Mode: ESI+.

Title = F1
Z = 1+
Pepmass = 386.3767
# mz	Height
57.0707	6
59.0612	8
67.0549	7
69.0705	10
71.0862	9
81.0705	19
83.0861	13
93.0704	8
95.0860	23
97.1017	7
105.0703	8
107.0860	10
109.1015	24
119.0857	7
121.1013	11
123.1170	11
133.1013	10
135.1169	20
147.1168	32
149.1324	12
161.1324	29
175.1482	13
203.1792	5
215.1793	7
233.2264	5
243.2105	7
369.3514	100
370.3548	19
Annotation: Composition C27H48N+; not identified further. Likely class: Steroids and steroid derivatives. Estimated probability 1.00. tR 793 s.
Peak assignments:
369.3514 C27H45+ loss of NH3
243.2105 C18H27+
233.2264 C17H29+
215.1793 C16H23+
203.1792 C15H23+
175.1482 C13H19+
161.1324 C12H17+
149.1324 C11H17+
147.1168 C11H15+
135.1169 C10H15+
133.1013 C10H13+
123.1170 C9H15+
121.1013 C9H13+
119.0857 C9H11+
109.1015 C8H13+
107.0860 C8H11+
105.0703 C8H9+
97.1017 C7H13+
95.0860 C7H11+
93.0704 C7H9+
83.0861 C6H11+
81.0705 C6H9+
71.0862 C5H11+
69.0705 C5H9+
67.0549 C5H7+
57.0707 C4H9+

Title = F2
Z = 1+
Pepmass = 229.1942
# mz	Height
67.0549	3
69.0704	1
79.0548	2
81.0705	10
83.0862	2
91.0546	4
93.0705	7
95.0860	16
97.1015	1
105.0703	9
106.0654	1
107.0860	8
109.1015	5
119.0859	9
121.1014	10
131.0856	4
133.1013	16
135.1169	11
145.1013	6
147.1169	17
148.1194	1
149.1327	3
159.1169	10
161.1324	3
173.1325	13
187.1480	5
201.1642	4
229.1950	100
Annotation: Composition C17H25+; not identified further. Estimated probability 0.99. tR 793 s.
Peak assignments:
229.1950 C17H25+ precursor
201.1642 C15H21+ loss of C2H4
187.1480 C14H19+ loss of C3H6
173.1325 C13H17+ loss of C4H8
161.1324 C12H17+ loss of C5H8
159.1169 C12H15+ loss of C5H10
149.1327 C11H17+ loss of C6H8
147.1169 C11H15+ loss of C6H10
145.1013 C11H13+ loss of C6H12
135.1169 C10H15+ loss of C7H10
133.1013 C10H13+ loss of C7H12
131.0856 C10H11+ loss of C7H14
121.1014 C9H13+
119.0859 C9H11+
109.1015 C8H13+
107.0860 C8H11+
105.0703 C8H9+
97.1015 C7H13+
95.0860 C7H11+
93.0705 C7H9+
91.0546 C7H7+
83.0862 C6H11+
81.0705 C6H9+
79.0548 C6H7+
69.0704 C5H9+
67.0549 C5H7+

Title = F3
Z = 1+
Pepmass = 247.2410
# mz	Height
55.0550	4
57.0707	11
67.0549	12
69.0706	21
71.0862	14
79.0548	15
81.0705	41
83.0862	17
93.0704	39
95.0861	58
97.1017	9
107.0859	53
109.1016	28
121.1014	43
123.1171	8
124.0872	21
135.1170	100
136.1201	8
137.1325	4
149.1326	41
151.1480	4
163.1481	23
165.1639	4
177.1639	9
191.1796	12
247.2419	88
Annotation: Composition C18H31+; not identified further. Estimated probability 1.00. tR 793 s.
Peak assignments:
247.2419 C18H31+ precursor
191.1796 C14H23+ loss of C4H8
177.1639 C13H21+ loss of C5H10
165.1639 C12H21+ loss of C6H10
163.1481 C12H19+ loss of C6H12
151.1480 C11H19+ loss of C7H12
149.1326 C11H17+ loss of C7H14
137.1325 C10H17+
135.1170 C10H15+
123.1171 C9H15+
121.1014 C9H13+
109.1016 C8H13+
107.0859 C8H11+
97.1017 C7H13+
95.0861 C7H11+
93.0704 C7H9+
83.0862 C6H11+
81.0705 C6H9+
79.0548 C6H7+
71.0862 C5H11+
69.0706 C5H9+
67.0549 C5H7+
57.0707 C4H9+
55.0550 C4H7+

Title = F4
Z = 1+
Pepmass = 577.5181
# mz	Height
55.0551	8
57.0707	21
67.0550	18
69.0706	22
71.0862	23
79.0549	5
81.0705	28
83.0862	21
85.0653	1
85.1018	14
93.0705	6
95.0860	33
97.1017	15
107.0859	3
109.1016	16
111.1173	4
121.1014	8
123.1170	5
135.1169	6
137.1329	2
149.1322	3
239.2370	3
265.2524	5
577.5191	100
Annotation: Composition C37H69O4+; not identified further. Likely class: Glycerolipids. Estimated probability 1.00. tR 795 s.
Peak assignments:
577.5191 C37H69O4+ precursor
265.2524 C18H33O+
239.2370 C16H31O+
149.1322 C11H17+
137.1329 C10H17+
135.1169 C10H15+
123.1170 C9H15+
121.1014 C9H13+
111.1173 C8H15+
109.1016 C8H13+
107.0859 C8H11+
97.1017 C7H13+
95.0860 C7H11+
93.0705 C7H9+
85.1018 C6H13+
85.0653 C5H9O+
83.0862 C6H11+
81.0705 C6H9+
79.0549 C6H7+
71.0862 C5H11+
69.0706 C5H9+
67.0550 C5H7+
57.0707 C4H9+
55.0551 C4H7+

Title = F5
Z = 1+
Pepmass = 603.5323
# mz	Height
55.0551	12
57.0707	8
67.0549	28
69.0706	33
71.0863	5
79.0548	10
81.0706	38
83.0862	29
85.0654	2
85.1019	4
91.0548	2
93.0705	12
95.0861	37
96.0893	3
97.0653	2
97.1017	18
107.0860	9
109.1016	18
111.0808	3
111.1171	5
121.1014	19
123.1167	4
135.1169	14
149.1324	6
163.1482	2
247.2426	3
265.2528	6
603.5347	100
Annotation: C39H71O4+; most likely C39H72O5 as [M+H-H2O]+. No structure assigned. Likely class: Glycerolipids. Estimated probability 0.95. tR 796 s.
Peak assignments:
603.5347 C39H71O4+ precursor
265.2528 C18H33O+
247.2426 C18H31+
163.1482 C12H19+
149.1324 C11H17+
135.1169 C10H15+
123.1167 C9H15+
121.1014 C9H13+
111.1171 C8H15+
111.0808 C7H11O+
109.1016 C8H13+
107.0860 C8H11+
97.1017 C7H13+
97.0653 C6H9O+
95.0861 C7H11+
93.0705 C7H9+
91.0548 C7H7+
85.1019 C6H13+
85.0654 C5H9O+
83.0862 C6H11+
81.0706 C6H9+
79.0548 C6H7+
71.0863 C5H11+
69.0706 C5H9+
67.0549 C5H7+
57.0707 C4H9+
55.0551 C4H7+

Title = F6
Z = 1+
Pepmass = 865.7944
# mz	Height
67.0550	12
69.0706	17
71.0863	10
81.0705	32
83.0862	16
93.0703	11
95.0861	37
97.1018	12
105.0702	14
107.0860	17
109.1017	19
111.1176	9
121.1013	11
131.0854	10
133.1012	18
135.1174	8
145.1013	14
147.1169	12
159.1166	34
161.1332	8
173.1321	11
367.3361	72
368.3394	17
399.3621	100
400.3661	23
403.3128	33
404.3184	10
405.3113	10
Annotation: Composition C53H105N2O6+; not identified further. Another ion of the same compound would help confirm this. Estimated probability 0.91. tR 796 s.
Peak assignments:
405.3113 C24H41N2O3+
367.3361 C27H43+
173.1321 C13H17+
161.1332 C12H17+
159.1166 C12H15+
147.1169 C11H15+
145.1013 C11H13+
135.1174 C10H15+
133.1012 C10H13+
131.0854 C10H11+
121.1013 C9H13+
111.1176 C8H15+
109.1017 C8H13+
107.0860 C8H11+
105.0702 C8H9+
97.1018 C7H13+
95.0861 C7H11+
93.0703 C7H9+
83.0862 C6H11+
81.0705 C6H9+
71.0863 C5H11+
69.0706 C5H9+
67.0550 C5H7+

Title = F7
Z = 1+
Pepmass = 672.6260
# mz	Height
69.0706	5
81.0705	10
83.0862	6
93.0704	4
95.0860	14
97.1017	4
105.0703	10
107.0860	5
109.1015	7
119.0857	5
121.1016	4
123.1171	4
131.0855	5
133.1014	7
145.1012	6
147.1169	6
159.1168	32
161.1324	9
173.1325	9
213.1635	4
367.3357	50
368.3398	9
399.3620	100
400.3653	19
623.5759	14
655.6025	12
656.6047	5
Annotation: C44H82NO3+; most likely C44H78O3 as [M+NH4]+. No structure assigned. Likely class: Steroids and steroid derivatives. Estimated probability 0.99. tR 797 s.
Peak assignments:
655.6025 C44H79O3+ loss of NH3
623.5759 C43H75O2+ loss of CH7NO
399.3620 C28H47O+
367.3357 C27H43+
213.1635 C16H21+
173.1325 C13H17+
161.1324 C12H17+
159.1168 C12H15+
147.1169 C11H15+
145.1012 C11H13+
133.1014 C10H13+
131.0855 C10H11+
123.1171 C9H15+
121.1016 C9H13+
119.0857 C9H11+
109.1015 C8H13+
107.0860 C8H11+
105.0703 C8H9+
97.1017 C7H13+
95.0860 C7H11+
93.0704 C7H9+
83.0862 C6H11+
81.0705 C6H9+
69.0706 C5H9+
Ranked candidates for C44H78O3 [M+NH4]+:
CCCCCCCCCCCCCCCC(=O)OC1CCC2(C)C(=CC(OC)C3C2CCC2(C)C(C(C)CCCC(C)C)CCC32)C1 (in silico): 0.11
CCCCCCCCCCCCCCCC(=O)OC1C=C2C(OC)CC3C(CCC4(C)C(C(C)CCCC(C)C)CCC34)C2(C)CC1 (in silico): 0.03
other: 0.86

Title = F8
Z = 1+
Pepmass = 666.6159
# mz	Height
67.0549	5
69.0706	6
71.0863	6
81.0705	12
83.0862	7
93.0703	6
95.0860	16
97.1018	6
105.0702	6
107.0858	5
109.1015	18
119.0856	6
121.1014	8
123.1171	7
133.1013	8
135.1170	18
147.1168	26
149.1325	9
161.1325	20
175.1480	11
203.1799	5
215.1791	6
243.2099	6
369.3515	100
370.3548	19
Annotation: CE 18:2, C45H76O2, [M+NH4]+; cholesteryl ester by its class-specific fragments. tR 798 s.
Peak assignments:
369.3515 C27H45+
243.2099 C18H27+
215.1791 C16H23+
203.1799 C15H23+
175.1480 C13H19+
161.1325 C12H17+
149.1325 C11H17+
147.1168 C11H15+
135.1170 C10H15+
133.1013 C10H13+
123.1171 C9H15+
121.1014 C9H13+
119.0856 C9H11+
109.1015 C8H13+
107.0858 C8H11+
105.0702 C8H9+
97.1018 C7H13+
95.0860 C7H11+
93.0703 C7H9+
83.0862 C6H11+
81.0705 C6H9+
71.0863 C5H11+
69.0706 C5H9+
67.0549 C5H7+

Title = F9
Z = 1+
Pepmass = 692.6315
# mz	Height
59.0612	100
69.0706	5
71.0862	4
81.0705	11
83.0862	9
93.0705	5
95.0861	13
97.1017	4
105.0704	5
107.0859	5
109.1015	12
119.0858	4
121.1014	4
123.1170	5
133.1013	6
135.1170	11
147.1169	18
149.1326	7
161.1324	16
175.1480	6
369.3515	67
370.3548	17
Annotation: Level 3: CE 20:3 | C47H78O2 | [M+NH4]+. tR 799 s.
Peak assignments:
369.3515 C27H45+
175.1480 C13H19+
161.1324 C12H17+
149.1326 C11H17+
147.1169 C11H15+
135.1170 C10H15+
133.1013 C10H13+
123.1170 C9H15+
121.1014 C9H13+
119.0858 C9H11+
109.1015 C8H13+
107.0859 C8H11+
105.0704 C8H9+
97.1017 C7H13+
95.0861 C7H11+
93.0705 C7H9+
83.0862 C6H11+
81.0705 C6H9+
71.0862 C5H11+
69.0706 C5H9+

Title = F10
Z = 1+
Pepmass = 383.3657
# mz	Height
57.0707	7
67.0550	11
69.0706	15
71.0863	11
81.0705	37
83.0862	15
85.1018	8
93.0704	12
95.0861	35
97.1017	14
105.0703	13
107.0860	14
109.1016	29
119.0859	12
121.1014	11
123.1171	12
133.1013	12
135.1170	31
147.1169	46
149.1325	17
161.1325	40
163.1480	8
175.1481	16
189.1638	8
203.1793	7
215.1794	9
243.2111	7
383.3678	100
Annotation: Composition C28H47+; not identified further. Likely class: Steroids and steroid derivatives. Estimated probability 1.00. tR 799 s.
Peak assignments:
383.3678 C28H47+ precursor
243.2111 C18H27+
215.1794 C16H23+
203.1793 C15H23+
189.1638 C14H21+
175.1481 C13H19+
163.1480 C12H19+
161.1325 C12H17+
149.1325 C11H17+
147.1169 C11H15+
135.1170 C10H15+
133.1013 C10H13+
123.1171 C9H15+
121.1014 C9H13+
119.0859 C9H11+
109.1016 C8H13+
107.0860 C8H11+
105.0703 C8H9+
97.1017 C7H13+
95.0861 C7H11+
93.0704 C7H9+
85.1018 C6H13+
83.0862 C6H11+
81.0705 C6H9+
71.0863 C5H11+
69.0706 C5H9+
67.0550 C5H7+
57.0707 C4H9+
Ranked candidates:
Campesterol, CC(C)C(C)CCC(C)C1CCC2C3CC=C4CC(O)CCC4(C)C3CCC12C as [M+H-H2O]+: 0.26
6alpha-hydroxycampestanol, CC(C)C(C)CCC(C)C1CCC2C3CC(O)C4CC(O)CCC4(C)C3CCC12C as [M+H-2H2O]+: 0.04
other: 0.70

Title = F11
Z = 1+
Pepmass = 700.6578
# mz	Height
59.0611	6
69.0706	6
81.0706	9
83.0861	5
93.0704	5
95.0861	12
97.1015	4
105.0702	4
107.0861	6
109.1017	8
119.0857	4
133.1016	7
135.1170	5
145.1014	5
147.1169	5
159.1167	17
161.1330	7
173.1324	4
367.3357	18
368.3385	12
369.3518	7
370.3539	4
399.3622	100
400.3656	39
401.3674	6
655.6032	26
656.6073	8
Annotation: C46H86NO3+; most likely C46H82O3 as [M+NH4]+. No structure assigned. Likely class: Steroids and steroid derivatives. Estimated probability 0.94. tR 799 s.
Peak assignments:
655.6032 C44H79O3+ loss of C2H7N
399.3622 C28H47O+
369.3518 C27H45+
367.3357 C27H43+
173.1324 C13H17+
161.1330 C12H17+
159.1167 C12H15+
147.1169 C11H15+
145.1014 C11H13+
135.1170 C10H15+
133.1016 C10H13+
119.0857 C9H11+
109.1017 C8H13+
107.0861 C8H11+
105.0702 C8H9+
97.1015 C7H13+
95.0861 C7H11+
93.0704 C7H9+
83.0861 C6H11+
81.0706 C6H9+
69.0706 C5H9+

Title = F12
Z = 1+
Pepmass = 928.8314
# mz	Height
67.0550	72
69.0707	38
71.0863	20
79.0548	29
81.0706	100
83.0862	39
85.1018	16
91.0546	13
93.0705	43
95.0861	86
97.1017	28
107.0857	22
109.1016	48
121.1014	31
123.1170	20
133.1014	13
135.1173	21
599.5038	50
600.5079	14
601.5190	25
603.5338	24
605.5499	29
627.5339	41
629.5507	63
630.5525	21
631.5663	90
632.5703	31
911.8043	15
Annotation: Lipid: TG 56:4 (C59H106O6, [M+NH4]+). tR 800 s.
Peak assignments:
911.8043 C59H107O6+ loss of NH3
631.5663 C41H75O4+
629.5507 C41H73O4+
627.5339 C41H71O4+
605.5499 C39H73O4+
603.5338 C39H71O4+
601.5190 C39H69O4+
599.5038 C39H67O4+
135.1173 C10H15+
133.1014 C10H13+
123.1170 C9H15+
121.1014 C9H13+
109.1016 C8H13+
107.0857 C8H11+
97.1017 C7H13+
95.0861 C7H11+
93.0705 C7H9+
91.0546 C7H7+
85.1018 C6H13+
83.0862 C6H11+
81.0706 C6H9+
79.0548 C6H7+
71.0863 C5H11+
69.0707 C5H9+
67.0550 C5H7+

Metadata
Sample origin: Homo sapiens
Material: plasma
Extract: chloroform/methanol (2:1)
Study: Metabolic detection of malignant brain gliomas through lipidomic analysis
